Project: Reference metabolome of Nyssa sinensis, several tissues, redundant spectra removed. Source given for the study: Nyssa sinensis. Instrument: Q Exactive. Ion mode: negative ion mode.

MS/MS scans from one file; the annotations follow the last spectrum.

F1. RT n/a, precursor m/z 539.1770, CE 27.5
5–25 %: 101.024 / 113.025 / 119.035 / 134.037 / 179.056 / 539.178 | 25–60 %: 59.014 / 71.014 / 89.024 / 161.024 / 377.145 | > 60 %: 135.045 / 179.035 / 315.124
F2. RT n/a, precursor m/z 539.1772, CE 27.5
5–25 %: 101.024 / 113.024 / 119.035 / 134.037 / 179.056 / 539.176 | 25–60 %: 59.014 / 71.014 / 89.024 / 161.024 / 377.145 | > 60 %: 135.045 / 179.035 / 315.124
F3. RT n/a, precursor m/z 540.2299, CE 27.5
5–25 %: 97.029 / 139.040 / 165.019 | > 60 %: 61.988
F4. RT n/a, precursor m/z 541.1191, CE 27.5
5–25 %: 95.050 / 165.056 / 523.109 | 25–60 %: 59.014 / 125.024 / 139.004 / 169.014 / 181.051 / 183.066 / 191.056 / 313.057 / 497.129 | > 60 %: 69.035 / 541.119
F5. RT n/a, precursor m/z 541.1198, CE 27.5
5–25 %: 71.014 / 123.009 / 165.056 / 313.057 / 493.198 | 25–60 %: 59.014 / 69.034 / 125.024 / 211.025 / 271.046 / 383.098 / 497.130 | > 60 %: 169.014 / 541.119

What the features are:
F1 (539.1770): The ion is C25H31O13-. Estimated probability 1.00.
Assigned peaks: 539.178 = C25H31O13- precursor | 377.145 = C16H25O10- | 315.124 = C18H19O5- | 179.056 = C6H11O6- | 179.035 = C9H7O4- | 161.024 = C9H5O3- | 135.045 = C8H7O2- | 119.035 = C4H7O4- | 113.025 = C5H5O3- | 101.024 = C4H5O3- | 89.024 = C3H5O3- | 71.014 = C3H3O2- | 59.014 = C2H3O2-
F2 (539.1772): The ion is C25H31O13-.
Assigned peaks: 539.176 = C25H31O13- precursor | 377.145 = C16H25O10- | 315.124 = C18H19O5- | 179.056 = C6H11O6- | 179.035 = C9H7O4- | 161.024 = C9H5O3- | 135.045 = C8H7O2- | 119.035 = C4H7O4- | 113.024 = C5H5O3- | 101.024 = C4H5O3- | 89.024 = C3H5O3- | 71.014 = C3H3O2- | 59.014 = C2H3O2-
F3 (540.2299): Level 4: C22H38NO14-.
Assigned peaks: 165.019 = C8H5O4- | 139.040 = C7H7O3- | 97.029 = C5H5O2-
F4 (541.1191): C23H25O15-; most likely C23H26O15 as [M-H]-. No structure assigned. Estimated probability 0.97.
Assigned peaks: 541.119 = C23H25O15- precursor | 523.109 = C23H23O14- | 313.057 = C13H13O9- | 191.056 = C7H11O6- | 183.066 = C9H11O4- | 181.051 = C9H9O4- | 169.014 = C7H5O5- | 165.056 = C9H9O3- | 125.024 = C6H5O3- | 95.050 = C6H7O- | 69.035 = C4H5O- | 59.014 = C2H3O2-
F5 (541.1198): C23H25O15-; most likely C23H26O15 as [M-H]-. No structure assigned. Estimated probability 0.97.
Assigned peaks: 541.119 = C23H25O15- precursor | 497.130 = C22H25O13- | 383.098 = C17H19O10- | 313.057 = C13H13O9- | 271.046 = C11H11O8- | 211.025 = C9H7O6- | 169.014 = C7H5O5- | 165.056 = C9H9O3- | 125.024 = C6H5O3- | 71.014 = C3H3O2- | 69.034 = C4H5O- | 59.014 = C2H3O2-
